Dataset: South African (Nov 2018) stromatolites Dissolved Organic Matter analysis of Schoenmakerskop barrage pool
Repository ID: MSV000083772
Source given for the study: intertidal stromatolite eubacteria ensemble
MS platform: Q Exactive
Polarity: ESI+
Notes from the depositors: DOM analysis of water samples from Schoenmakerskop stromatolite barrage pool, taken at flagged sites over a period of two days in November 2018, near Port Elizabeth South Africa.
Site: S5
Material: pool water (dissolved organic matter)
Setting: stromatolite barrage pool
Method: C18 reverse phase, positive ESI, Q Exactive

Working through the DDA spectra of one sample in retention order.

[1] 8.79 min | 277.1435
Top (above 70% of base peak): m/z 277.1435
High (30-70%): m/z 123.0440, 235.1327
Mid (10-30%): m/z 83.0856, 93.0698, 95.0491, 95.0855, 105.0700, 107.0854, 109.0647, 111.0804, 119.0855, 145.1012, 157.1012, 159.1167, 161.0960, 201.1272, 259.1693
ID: Ion formula C16H21O4+; adduct and structure open.
Peaks: 83.0856: C6H11+ loss of C10H10O4; 93.0698: C7H9+ loss of C9H12O4; 95.0491: C6H7O+ loss of C10H14O3; 95.0855: C7H11+ loss of C9H10O4; 105.0700: C8H9+ loss of C8H12O4; 107.0854: C8H11+ loss of C8H10O4; 109.0647: C7H9O+ loss of C9H12O3; 111.0804: C7H11O+ loss of C9H10O3; 119.0855: C9H11+ loss of C7H10O4; 123.0440: C7H7O2+ loss of C9H14O2; 145.1012: C11H13+ loss of C5H8O4; 157.1012: C12H13+ loss of C4H8O4; 159.1167: C12H15+ loss of C4H6O4; 161.0960: C11H13O+ loss of C5H8O3; 201.1272: C14H17O+ loss of C2H4O3; 235.1327: C14H19O3+ loss of C2H2O; 277.1435: C16H21O4+ precursor

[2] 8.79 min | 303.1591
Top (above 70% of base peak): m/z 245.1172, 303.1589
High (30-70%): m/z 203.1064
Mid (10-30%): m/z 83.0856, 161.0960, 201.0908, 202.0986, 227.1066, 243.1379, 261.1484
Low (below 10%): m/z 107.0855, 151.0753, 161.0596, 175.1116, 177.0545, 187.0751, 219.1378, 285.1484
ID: Ion formula C18H23O4+; adduct and structure open.
Peaks: 83.0856: C6H11+; 107.0855: C8H11+ loss of C10H12O4; 151.0753: C9H11O2+ loss of C9H12O2; 161.0596: C10H9O2+ loss of C8H14O2; 161.0960: C11H13O+ loss of C7H10O3; 175.1116: C12H15O+ loss of C6H8O3; 177.0545: C10H9O3+ loss of C8H14O; 187.0751: C12H11O2+ loss of C6H12O2; 201.0908: C13H13O2+ loss of C5H10O2; 202.0986: C13H14O2+•; 203.1064: C13H15O2+ loss of C5H8O2; 219.1378: C14H19O2+ loss of C4H4O2; 227.1066: C15H15O2+ loss of C3H8O2; 243.1379: C16H19O2+ loss of C2H4O2; 245.1172: C15H17O3+ loss of C3H6O; 261.1484: C16H21O3+ loss of C2H2O; 285.1484: C18H21O3+ loss of H2O; 303.1589: C18H23O4+ precursor

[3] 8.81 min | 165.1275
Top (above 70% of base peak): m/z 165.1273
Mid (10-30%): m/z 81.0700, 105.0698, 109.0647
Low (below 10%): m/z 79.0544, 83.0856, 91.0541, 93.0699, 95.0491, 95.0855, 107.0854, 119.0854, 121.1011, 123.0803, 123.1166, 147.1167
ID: Ion formula C11H17O+; adduct and structure open.
Peaks: 79.0544: C6H7+ loss of C5H10O; 81.0700: C6H9+ loss of C5H8O; 83.0856: C6H11+ loss of C5H6O; 91.0541: C7H7+ loss of C4H10O; 93.0699: C7H9+ loss of C4H8O; 95.0491: C6H7O+ loss of C5H10; 95.0855: C7H11+ loss of C4H6O; 105.0698: C8H9+ loss of C3H8O; 107.0854: C8H11+ loss of C3H6O; 109.0647: C7H9O+ loss of C4H8; 119.0854: C9H11+ loss of C2H6O; 123.0803: C8H11O+ loss of C3H6; 123.1166: C9H15+ loss of C2H2O; 147.1167: C11H15+ loss of H2O; 165.1273: C11H17O+ precursor

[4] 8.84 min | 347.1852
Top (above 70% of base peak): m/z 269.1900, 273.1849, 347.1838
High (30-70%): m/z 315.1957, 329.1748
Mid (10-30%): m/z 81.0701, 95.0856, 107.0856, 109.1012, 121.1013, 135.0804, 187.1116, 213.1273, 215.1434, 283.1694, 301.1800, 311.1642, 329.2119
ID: Ion formula C20H27O5+; adduct and structure open.
Peaks: 81.0701: C6H9+; 95.0856: C7H11+; 107.0856: C8H11+; 109.1012: C8H13+; 187.1116: C13H15O+ loss of C7H12O4; 213.1273: C15H17O+ loss of C5H10O4; 215.1434: C15H19O+ loss of C5H8O4; 269.1900: C19H25O+ loss of CH2O4; 273.1849: C18H25O2+ loss of C2H2O3; 283.1694: C19H23O2+ loss of CH2O2 + H2O; 301.1800: C19H25O3+ loss of CH2O2; 311.1642: C20H23O3+ loss of 2 H2O; 329.1748: C20H25O4+ loss of H2O; 347.1838: C20H27O5+ precursor

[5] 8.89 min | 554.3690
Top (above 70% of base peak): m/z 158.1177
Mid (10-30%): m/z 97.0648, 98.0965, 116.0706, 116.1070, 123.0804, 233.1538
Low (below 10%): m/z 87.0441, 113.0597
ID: Ion C30H52NO8+, likely [M+H]+ of C30H51NO8; structure open. Class: Organooxygen compounds.
Structure candidates, most likely first: CCC1OC(=O)C(C)=CC(C)C(OC2OC(C)CC(N(C)C)C2O)C(C)(OC)CC(C)C(=O)C(C)=CC1(C)O as [M+H]+, p=25%; CCC1OC(=O)C(C)C(O)C(C)C(OC2OC(C)CC(N(C)C)C2O)C(C)(OC)CC(C)C(=O)C(C)=CC1(C)O as [M+H-H2O]+, p=6%; CCC1OC(=O)C(C)C(O)C(C)C(OC2OC(C)CC(N(C)C)C2O)C(C)(OC)CC(C)=C2OC1(C)C=C2C as [M+H]+, p=6%; CCC1OC(=O)C(C)C(=O)C(C)C(OC2OC(C)CC(N(C)C)C2O)C(C)(OC)CC(C)C(=O)C(C)=CC1C as [M+H]+ (in silico), p=3%; none of these, p=60%
Peaks: 87.0441: C4H7O2+; 97.0648: C6H9O+; 98.0965: C6H12N+; 113.0597: C6H9O2+; 116.0706: C5H10NO2+; 116.1070: C6H14NO+; 123.0804: C8H11O+; 158.1177: C8H16NO2+; 233.1538: C15H21O2+

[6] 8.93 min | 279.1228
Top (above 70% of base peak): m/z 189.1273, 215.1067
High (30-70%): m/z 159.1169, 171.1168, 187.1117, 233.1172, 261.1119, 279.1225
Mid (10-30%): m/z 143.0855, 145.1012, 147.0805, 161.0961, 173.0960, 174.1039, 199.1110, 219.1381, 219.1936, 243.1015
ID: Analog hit: a known compound | CC1C(=O)OC2C1CCC1(C)C(=O)C(=O)C(O)C(C)C21 | [M+H]+ | delta -2.0157 | -H2. So [M+H]+ of C15H18O5. Treat the relationship as a lead only.
Peaks: 143.0855: C11H11+ loss of C4H8O5; 145.1012: C11H13+ loss of C4H6O5; 147.0805: C10H11O+ loss of C5H8O4; 159.1169: C12H15+ loss of C3H4O5; 161.0961: C11H13O+ loss of C4H6O4; 171.1168: C13H15+ loss of C2H4O5; 173.0960: C12H13O+ loss of C3H6O4; 174.1039: C12H14O+•; 187.1117: C13H15O+ loss of C2H4O4; 189.1273: C13H17O+ loss of C2H2O4; 199.1110: C14H15O+ loss of CH4O4; 215.1067: C14H15O2+ loss of CH2O2 + H2O; 233.1172: C14H17O3+ loss of CH2O2; 243.1015: C15H15O3+ loss of 2 H2O; 261.1119: C15H17O4+ loss of H2O; 279.1225: C15H19O5+ precursor

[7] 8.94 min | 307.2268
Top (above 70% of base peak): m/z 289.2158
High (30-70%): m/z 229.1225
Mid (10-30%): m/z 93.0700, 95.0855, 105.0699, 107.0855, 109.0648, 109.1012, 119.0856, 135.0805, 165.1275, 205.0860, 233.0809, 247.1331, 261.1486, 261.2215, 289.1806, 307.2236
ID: Ion formula C19H31O3+; adduct and structure open.
Peaks: 93.0700: C7H9+; 95.0855: C7H11+; 105.0699: C8H9+; 107.0855: C8H11+; 109.0648: C7H9O+ loss of C12H22O2; 109.1012: C8H13+ loss of C11H18O3; 119.0856: C9H11+ loss of C10H20O3; 165.1275: C11H17O+ loss of C8H14O2; 261.2215: C18H29O+ loss of CH2O2; 289.2158: C19H29O2+ loss of H2O; 307.2236: C19H31O3+ precursor

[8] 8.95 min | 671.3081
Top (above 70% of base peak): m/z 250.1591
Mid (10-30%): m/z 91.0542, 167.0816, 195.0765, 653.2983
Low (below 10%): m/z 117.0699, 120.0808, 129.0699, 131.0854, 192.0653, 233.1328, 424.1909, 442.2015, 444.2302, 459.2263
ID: Ion C37H43N4O8+, likely [M+H]+ of C37H42N4O8; structure open.
Peaks: 91.0542: C7H7+; 117.0699: C9H9+; 120.0808: C8H10N+; 129.0699: C10H9+; 131.0854: C10H11+; 167.0816: C8H11N2O2+; 192.0653: C10H10NO3+; 195.0765: C9H11N2O3+; 233.1328: C18H17+; 250.1591: C18H20N+; 424.1909: C28H26NO3+; 442.2015: C28H28NO4+; 459.2263: C28H31N2O4+; 653.2983: C37H41N4O7+ loss of H2O

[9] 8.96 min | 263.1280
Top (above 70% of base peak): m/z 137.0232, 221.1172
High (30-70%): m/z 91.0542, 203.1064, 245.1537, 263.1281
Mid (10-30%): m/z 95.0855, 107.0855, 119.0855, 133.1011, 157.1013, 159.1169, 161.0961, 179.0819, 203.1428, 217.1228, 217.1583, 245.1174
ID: Ion formula C15H19O4+; adduct and structure open.
Peaks: 91.0542: C7H7+ loss of C8H12O4; 95.0855: C7H11+ loss of C8H8O4; 107.0855: C8H11+ loss of C7H8O4; 119.0855: C9H11+ loss of C6H8O4; 133.1011: C10H13+ loss of C5H6O4; 137.0232: C7H5O3+ loss of C8H14O; 157.1013: C12H13+ loss of C3H6O4; 159.1169: C12H15+ loss of C3H4O4; 161.0961: C11H13O+ loss of C4H6O3; 203.1064: C13H15O2+ loss of C2H4O2; 217.1228: C14H17O2+ loss of CH2O2; 221.1172: C13H17O3+ loss of C2H2O; 245.1174: C15H17O3+ loss of H2O; 263.1281: C15H19O4+ precursor

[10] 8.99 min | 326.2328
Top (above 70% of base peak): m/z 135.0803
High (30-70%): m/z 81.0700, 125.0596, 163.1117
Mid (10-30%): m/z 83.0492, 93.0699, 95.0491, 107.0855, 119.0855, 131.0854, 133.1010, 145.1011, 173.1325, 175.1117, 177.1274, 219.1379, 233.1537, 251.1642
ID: Ion formula C18H32NO4+; adduct and structure open.
Peaks: 81.0700: C6H9+; 83.0492: C5H7O+; 93.0699: C7H9+; 95.0491: C6H7O+; 107.0855: C8H11+; 119.0855: C9H11+; 125.0596: C7H9O2+; 131.0854: C10H11+ loss of C8H21NO4; 133.1010: C10H13+ loss of C8H19NO4; 145.1011: C11H13+ loss of C7H19NO4; 163.1117: C11H15O+ loss of C7H17NO3; 173.1325: C13H17+ loss of C5H15NO4; 175.1117: C12H15O+ loss of C6H17NO3; 177.1274: C12H17O+ loss of C6H15NO3; 233.1537: C15H21O2+ loss of C3H11NO2; 251.1642: C15H23O3+ loss of C3H9NO

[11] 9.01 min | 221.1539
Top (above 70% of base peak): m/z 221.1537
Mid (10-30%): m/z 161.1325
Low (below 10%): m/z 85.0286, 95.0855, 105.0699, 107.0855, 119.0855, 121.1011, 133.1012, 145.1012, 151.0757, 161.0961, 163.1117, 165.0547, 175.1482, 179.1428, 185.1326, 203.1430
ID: Ion formula C14H21O2+; adduct and structure open.
Peaks: 85.0286: C4H5O2+ loss of C10H16; 95.0855: C7H11+ loss of C7H10O2; 105.0699: C8H9+ loss of C6H12O2; 107.0855: C8H11+ loss of C6H10O2; 119.0855: C9H11+ loss of C5H10O2; 133.1012: C10H13+ loss of C4H8O2; 145.1012: C11H13+ loss of C3H8O2; 151.0757: C9H11O2+ loss of C5H10; 161.0961: C11H13O+ loss of C3H8O; 161.1325: C12H17+ loss of C2H4O2; 163.1117: C11H15O+ loss of C3H6O; 175.1482: C13H19+ loss of CH2O2; 179.1428: C12H19O+ loss of C2H2O; 185.1326: C14H17+ loss of 2 H2O; 203.1430: C14H19O+ loss of H2O; 221.1537: C14H21O2+ precursor

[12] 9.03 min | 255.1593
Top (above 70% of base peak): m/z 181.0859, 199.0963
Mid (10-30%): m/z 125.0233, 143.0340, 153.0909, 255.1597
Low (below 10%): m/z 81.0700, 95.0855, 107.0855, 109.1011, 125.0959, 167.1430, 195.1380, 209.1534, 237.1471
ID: Ion formula C14H23O4+; adduct and structure open.
Peaks: 81.0700: C6H9+ loss of C8H14O4; 95.0855: C7H11+ loss of C7H12O4; 107.0855: C8H11+ loss of C6H12O4; 109.1011: C8H13+ loss of C6H10O4; 125.0233: C6H5O3+ loss of C8H18O; 125.0959: C8H13O+ loss of C6H10O3; 143.0340: C6H7O4+ loss of C8H16; 153.0909: C9H13O2+ loss of C5H10O2; 167.1430: C11H19O+ loss of C3H4O3; 181.0859: C10H13O3+ loss of C4H10O; 195.1380: C12H19O2+ loss of C2H4O2; 199.0963: C10H15O4+ loss of C4H8; 209.1534: C13H21O2+ loss of CH2O2; 255.1597: C14H23O4+ precursor

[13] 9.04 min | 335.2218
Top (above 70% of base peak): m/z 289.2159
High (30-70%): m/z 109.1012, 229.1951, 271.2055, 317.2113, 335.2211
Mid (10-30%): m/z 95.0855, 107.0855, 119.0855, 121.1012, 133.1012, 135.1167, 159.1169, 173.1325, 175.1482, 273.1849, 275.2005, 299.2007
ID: Ion C20H31O4+, likely [M+H]+ of C20H30O4; structure open.
Structure candidates for C20H30O4 [M+H]+, most likely first: C=CC1(C)CC(O)C2(CCC3C(C)(C(=O)O)CCCC3(C)C2=O)C1, p=15%; Agathic acid, C=C1CCC2C(C)(C(=O)O)CCCC2(C)C1CCC(C)=CC(=O)O, p=8%; CC12CCC3C(CCC4C(C)(C(=O)O)CCCC34C)(CC(=O)O1)C2, p=5%; CC12C=CC3(CCC(C(C)(C)C(=O)O)C(C)(CC(=O)O)C3CC1)C2, p=4%; CC1(CC(=O)O)C=C2CCC3C(C)(C(=O)O)CCCC3(C)C2CC1, p=3%; none of these, p=65%
Peaks: 95.0855: C7H11+; 107.0855: C8H11+; 109.1012: C8H13+; 119.0855: C9H11+; 133.1012: C10H13+; 135.1167: C10H15+; 159.1169: C12H15+ loss of C8H16O4; 173.1325: C13H17+ loss of C7H14O4; 175.1482: C13H19+ loss of C7H12O4; 229.1951: C17H25+ loss of C3H6O4; 271.2055: C19H27O+ loss of CH2O2 + H2O; 273.1849: C18H25O2+ loss of C2H6O2; 275.2005: C18H27O2+ loss of C2H4O2; 289.2159: C19H29O2+ loss of CH2O2; 299.2007: C20H27O2+ loss of 2 H2O; 317.2113: C20H29O3+ loss of H2O; 335.2211: C20H31O4+ precursor

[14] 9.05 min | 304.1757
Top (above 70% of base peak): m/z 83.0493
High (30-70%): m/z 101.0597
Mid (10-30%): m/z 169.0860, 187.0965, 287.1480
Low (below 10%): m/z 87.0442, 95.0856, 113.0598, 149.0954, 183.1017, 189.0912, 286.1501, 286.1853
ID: Ion formula C14H26NO6+; adduct and structure open.
Peaks: 83.0493: C5H7O+; 87.0442: C4H7O2+; 95.0856: C7H11+; 101.0597: C5H9O2+; 113.0598: C6H9O2+ loss of C8H17NO4; 149.0954: C10H13O+ loss of C4H13NO5; 169.0860: C9H13O3+ loss of C5H13NO3; 183.1017: C10H15O3+ loss of C4H11NO3; 187.0965: C9H15O4+ loss of C5H11NO2; 189.0912: C12H13O2+ loss of C2H13NO4; 287.1480: C14H23O6+ loss of NH3

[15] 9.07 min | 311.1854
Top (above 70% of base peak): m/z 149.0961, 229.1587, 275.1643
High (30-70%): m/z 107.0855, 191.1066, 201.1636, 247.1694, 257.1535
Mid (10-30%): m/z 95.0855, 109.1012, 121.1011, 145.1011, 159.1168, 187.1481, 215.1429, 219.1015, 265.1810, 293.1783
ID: Ion formula C17H27O5+; adduct and structure open.
Peaks: 95.0855: C7H11+; 107.0855: C8H11+; 109.1012: C8H13+; 145.1011: C11H13+ loss of C6H14O5; 149.0961: C10H13O+ loss of C7H14O4; 159.1168: C12H15+ loss of C5H12O5; 187.1481: C14H19+ loss of C3H8O5; 191.1066: C12H15O2+ loss of C5H12O3; 201.1636: C15H21+ loss of C2H6O5; 215.1429: C15H19O+ loss of C2H8O4; 229.1587: C16H21O+ loss of CH6O4; 247.1694: C16H23O2+ loss of CH2O2 + H2O; 257.1535: C17H21O2+ loss of 3 H2O; 275.1643: C17H23O3+ loss of 2 H2O

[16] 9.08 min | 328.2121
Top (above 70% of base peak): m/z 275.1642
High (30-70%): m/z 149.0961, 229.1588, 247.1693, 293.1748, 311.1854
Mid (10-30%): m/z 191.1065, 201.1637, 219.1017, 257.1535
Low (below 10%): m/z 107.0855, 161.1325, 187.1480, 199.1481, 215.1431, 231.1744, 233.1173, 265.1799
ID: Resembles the [M+NH4]+ spectrum of Isolactarorufin (CC1(C)CC2C(C1)C(C)(O)C13CC1(COC3=O)C2O, m/z 284.1856); the precursor differs by +C2H4O. That gives C17H26O5 ([M+NH4]+). The formula is firmer than the structure.
Peaks: 107.0855: C8H11+; 149.0961: C10H13O+ loss of C7H17NO4; 161.1325: C12H17+ loss of C5H13NO5; 215.1431: C15H19O+ loss of C2H11NO4; 229.1588: C16H21O+ loss of CH9NO4; 247.1693: C16H23O2+ loss of CH7NO3; 257.1535: C17H21O2+ loss of H9NO3; 265.1799: C16H25O3+ loss of CH5NO2; 275.1642: C17H23O3+ loss of 2 H2O + NH3; 293.1748: C17H25O4+ loss of H2O + NH3; 311.1854: C17H27O5+ loss of NH3

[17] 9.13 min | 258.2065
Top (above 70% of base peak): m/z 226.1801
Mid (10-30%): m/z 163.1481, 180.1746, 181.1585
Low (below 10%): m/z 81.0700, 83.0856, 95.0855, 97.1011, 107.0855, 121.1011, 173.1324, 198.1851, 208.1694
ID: Ion formula C14H28NO3+; adduct and structure open. Class: Fatty Acyls.
Peaks: 81.0700: C6H9+ loss of C8H19NO3; 83.0856: C6H11+ loss of C8H17NO3; 95.0855: C7H11+ loss of C7H17NO3; 97.1011: C7H13+ loss of C7H15NO3; 107.0855: C8H11+ loss of C6H17NO3; 163.1481: C12H19+ loss of C2H9NO3; 173.1324: C13H17+ loss of CH11NO3; 180.1746: C12H22N+ loss of C2H6O3; 181.1585: C12H21O+ loss of C2H7NO2; 198.1851: C12H24NO+ loss of C2H4O2; 208.1694: C13H22NO+ loss of CH6O2; 226.1801: C13H24NO2+ loss of CH4O

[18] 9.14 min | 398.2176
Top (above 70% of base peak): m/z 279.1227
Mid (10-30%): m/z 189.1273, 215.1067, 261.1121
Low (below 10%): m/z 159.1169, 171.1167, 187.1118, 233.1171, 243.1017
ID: Ion C20H32NO7+, likely [M+NH4]+ of C20H28O7; structure open.
Peaks: 159.1169: C12H15+; 171.1167: C13H15+; 187.1118: C13H15O+; 189.1273: C13H17O+; 215.1067: C14H15O2+ loss of C6H17NO5; 233.1171: C14H17O3+ loss of C6H15NO4; 279.1227: C15H19O5+ loss of C5H13NO2

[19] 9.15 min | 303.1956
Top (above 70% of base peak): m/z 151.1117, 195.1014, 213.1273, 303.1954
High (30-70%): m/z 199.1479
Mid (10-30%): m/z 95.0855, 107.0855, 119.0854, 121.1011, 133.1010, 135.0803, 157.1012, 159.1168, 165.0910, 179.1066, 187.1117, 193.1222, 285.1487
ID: Ion formula C19H27O3+; adduct and structure open.
Peaks: 95.0855: C7H11+; 107.0855: C8H11+ loss of C11H16O3; 119.0854: C9H11+ loss of C10H16O3; 133.1010: C10H13+ loss of C9H14O3; 151.1117: C10H15O+ loss of C9H12O2; 157.1012: C12H13+ loss of C7H14O3; 159.1168: C12H15+ loss of C7H12O3; 165.0910: C10H13O2+ loss of C9H14O; 179.1066: C11H15O2+ loss of C8H12O; 187.1117: C13H15O+ loss of C6H12O2; 193.1222: C12H17O2+ loss of C7H10O; 195.1014: C11H15O3+ loss of C8H12; 199.1479: C15H19+ loss of C4H8O3; 213.1273: C15H17O+ loss of C4H10O2; 303.1954: C19H27O3+ precursor

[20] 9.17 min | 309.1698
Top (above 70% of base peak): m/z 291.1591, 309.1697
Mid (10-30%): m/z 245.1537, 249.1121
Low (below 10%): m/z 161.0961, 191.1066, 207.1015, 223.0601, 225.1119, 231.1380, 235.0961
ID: Ion C17H25O5+, likely [M+H]+ of C17H24O5; structure open.
Peaks: 161.0961: C11H13O+ loss of C6H12O4; 191.1066: C12H15O2+ loss of C5H10O3; 207.1015: C12H15O3+ loss of C5H10O2; 223.0601: C11H11O5+ loss of C6H14; 225.1119: C12H17O4+ loss of C5H8O; 231.1380: C15H19O2+ loss of C2H6O3; 235.0961: C13H15O4+ loss of C4H10O; 245.1537: C16H21O2+ loss of CH2O2 + H2O; 249.1121: C14H17O4+ loss of C3H8O; 291.1591: C17H23O4+ loss of H2O; 309.1697: C17H25O5+ precursor

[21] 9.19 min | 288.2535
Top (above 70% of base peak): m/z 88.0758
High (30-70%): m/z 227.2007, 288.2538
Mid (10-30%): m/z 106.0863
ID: [M+H]+, C16H33NO3, CCCCCCCCCCCC(=O)N(CCO)CCO, Lauryl diethanolamide [level 2] Chain isomers are possible. Belongs to Fatty Acyls.
Peaks: 88.0758: C4H10NO+; 106.0863: C4H12NO2+ loss of C12H22O; 227.2007: C14H27O2+ loss of C2H7NO; 288.2538: C16H34NO3+ precursor

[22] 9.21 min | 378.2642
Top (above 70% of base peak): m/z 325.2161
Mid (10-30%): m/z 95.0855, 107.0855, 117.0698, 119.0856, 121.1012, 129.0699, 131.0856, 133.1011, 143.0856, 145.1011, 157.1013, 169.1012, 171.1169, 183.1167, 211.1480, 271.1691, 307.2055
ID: Tentative: Iloprost (C22H32O4, [M+NH4]+), CC#CCC(C)C(O)C=CC1C(O)CC2CC(=CCCCC(=O)O)CC21, or a close isomer. Belongs to Lipids and lipid-like molecules > Fatty Acyls.
Peaks: 95.0855: C7H11+; 107.0855: C8H11+; 117.0698: C9H9+; 119.0856: C9H11+; 129.0699: C10H9+; 131.0856: C10H11+; 133.1011: C10H13+; 143.0856: C11H11+; 145.1011: C11H13+; 157.1013: C12H13+; 169.1012: C13H13+; 171.1169: C13H15+; 183.1167: C14H15+ loss of C8H21NO4; 307.2055: C22H27O+ loss of H9NO3; 325.2161: C22H29O2+ loss of 2 H2O + NH3

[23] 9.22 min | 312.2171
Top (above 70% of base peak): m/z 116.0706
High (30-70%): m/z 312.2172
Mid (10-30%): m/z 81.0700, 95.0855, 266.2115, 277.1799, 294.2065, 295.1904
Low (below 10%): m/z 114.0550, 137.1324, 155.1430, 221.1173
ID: Ion C17H30NO4+, likely [M+H]+ of C17H29NO4; structure open. Class: Carboxylic acids and derivatives.
Peaks: 81.0700: C6H9+; 95.0855: C7H11+; 114.0550: C5H8NO2+ loss of C12H22O2; 116.0706: C5H10NO2+ loss of C12H20O2; 137.1324: C10H17+ loss of C7H13NO4; 155.1430: C10H19O+ loss of C7H11NO3; 266.2115: C16H28NO2+ loss of CH2O2; 277.1799: C17H25O3+ loss of H2O + NH3; 294.2065: C17H28NO3+ loss of H2O; 295.1904: C17H27O4+ loss of NH3; 312.2172: C17H30NO4+ precursor

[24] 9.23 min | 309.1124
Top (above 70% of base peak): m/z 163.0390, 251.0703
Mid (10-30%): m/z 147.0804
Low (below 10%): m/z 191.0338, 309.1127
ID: Ion C19H17O4+, likely [M+H]+ of C19H16O4; structure open. Class: Coumarins and derivatives.
Peaks: 147.0804: C10H11O+ loss of C9H6O3; 163.0390: C9H7O3+ loss of C10H10O; 191.0338: C10H7O4+ loss of C9H10; 251.0703: C16H11O3+ loss of C3H6O; 309.1127: C19H17O4+ precursor

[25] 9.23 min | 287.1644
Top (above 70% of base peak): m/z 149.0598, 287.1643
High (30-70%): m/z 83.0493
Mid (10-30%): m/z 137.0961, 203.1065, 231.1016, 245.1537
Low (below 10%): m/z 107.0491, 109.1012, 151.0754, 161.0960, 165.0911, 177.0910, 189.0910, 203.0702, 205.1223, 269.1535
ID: Ion formula C18H23O3+; adduct and structure open.
Peaks: 83.0493: C5H7O+; 107.0491: C7H7O+ loss of C11H16O2; 109.1012: C8H13+ loss of C10H10O3; 137.0961: C9H13O+ loss of C9H10O2; 149.0598: C9H9O2+ loss of C9H14O; 151.0754: C9H11O2+ loss of C9H12O; 161.0960: C11H13O+ loss of C7H10O2; 165.0911: C10H13O2+ loss of C8H10O; 177.0910: C11H13O2+ loss of C7H10O; 189.0910: C12H13O2+ loss of C6H10O; 203.0702: C12H11O3+ loss of C6H12; 203.1065: C13H15O2+ loss of C5H8O; 205.1223: C13H17O2+ loss of C5H6O; 231.1016: C14H15O3+ loss of C4H8; 245.1537: C16H21O2+ loss of C2H2O; 269.1535: C18H21O2+ loss of H2O; 287.1643: C18H23O3+ precursor

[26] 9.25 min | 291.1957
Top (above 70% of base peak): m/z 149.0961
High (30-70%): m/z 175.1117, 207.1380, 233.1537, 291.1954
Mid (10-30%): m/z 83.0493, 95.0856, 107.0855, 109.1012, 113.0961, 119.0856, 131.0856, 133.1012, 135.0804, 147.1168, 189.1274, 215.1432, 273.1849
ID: Ion formula C18H27O3+; adduct and structure open.
Peaks: 83.0493: C5H7O+; 95.0856: C7H11+ loss of C11H16O3; 107.0855: C8H11+ loss of C10H16O3; 109.1012: C8H13+ loss of C10H14O3; 113.0961: C7H13O+ loss of C11H14O2; 119.0856: C9H11+ loss of C9H16O3; 131.0856: C10H11+ loss of C8H16O3; 133.1012: C10H13+ loss of C8H14O3; 147.1168: C11H15+ loss of C7H12O3; 149.0961: C10H13O+ loss of C8H14O2; 175.1117: C12H15O+ loss of C6H12O2; 189.1274: C13H17O+ loss of C5H10O2; 207.1380: C13H19O2+ loss of C5H8O; 215.1432: C15H19O+ loss of C3H8O2; 233.1537: C15H21O2+ loss of C3H6O; 273.1849: C18H25O2+ loss of H2O; 291.1954: C18H27O3+ precursor

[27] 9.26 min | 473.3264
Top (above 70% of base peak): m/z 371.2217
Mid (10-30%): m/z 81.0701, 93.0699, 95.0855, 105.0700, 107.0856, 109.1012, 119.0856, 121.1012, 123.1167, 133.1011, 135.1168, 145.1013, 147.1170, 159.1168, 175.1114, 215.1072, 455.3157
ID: Best ion formula, uncertain: C29H45O5+.
Peaks: 81.0701: C6H9+; 93.0699: C7H9+; 95.0855: C7H11+; 105.0700: C8H9+; 107.0856: C8H11+; 109.1012: C8H13+; 119.0856: C9H11+; 123.1167: C9H15+; 133.1011: C10H13+; 135.1168: C10H15+; 145.1013: C11H13+; 147.1170: C11H15+; 159.1168: C12H15+; 175.1114: C12H15O+; 215.1072: C14H15O2+; 371.2217: C23H31O4+ loss of C6H14O; 455.3157: C29H43O4+ loss of H2O

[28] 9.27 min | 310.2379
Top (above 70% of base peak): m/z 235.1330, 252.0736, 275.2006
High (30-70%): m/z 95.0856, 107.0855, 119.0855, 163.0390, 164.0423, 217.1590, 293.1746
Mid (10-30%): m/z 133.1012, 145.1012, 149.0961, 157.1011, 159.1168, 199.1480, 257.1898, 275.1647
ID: Ion C18H32NO3+, likely [M+NH4]+ of C18H28O3; structure open.
Peaks: 95.0856: C7H11+; 107.0855: C8H11+; 119.0855: C9H11+ loss of C9H21NO3; 133.1012: C10H13+ loss of C8H19NO3; 145.1012: C11H13+ loss of C7H19NO3; 149.0961: C10H13O+ loss of C8H19NO2; 157.1011: C12H13+ loss of C6H19NO3; 159.1168: C12H15+ loss of C6H17NO3; 199.1480: C15H19+ loss of C3H13NO3; 217.1590: C15H21O+ loss of C3H11NO2; 257.1898: C18H25O+ loss of 2 H2O + NH3; 275.2006: C18H27O2+ loss of H2O + NH3

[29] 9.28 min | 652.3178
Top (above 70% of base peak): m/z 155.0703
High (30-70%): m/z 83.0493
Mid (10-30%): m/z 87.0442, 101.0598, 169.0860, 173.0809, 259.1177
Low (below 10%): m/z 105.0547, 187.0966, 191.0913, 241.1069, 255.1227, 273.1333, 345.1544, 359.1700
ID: Ion C29H50NO15+, likely [M+NH4]+ of C29H46O15; structure open. Class: Carboxylic acids and derivatives.
Peaks: 83.0493: C5H7O+; 87.0442: C4H7O2+; 101.0598: C5H9O2+; 105.0547: C4H9O3+; 155.0703: C8H11O3+; 169.0860: C9H13O3+; 173.0809: C8H13O4+; 187.0966: C9H15O4+; 191.0913: C8H15O5+; 241.1069: C12H17O5+; 255.1227: C13H19O5+; 259.1177: C12H19O6+; 273.1333: C13H21O6+; 345.1544: C16H25O8+; 359.1700: C17H27O8+
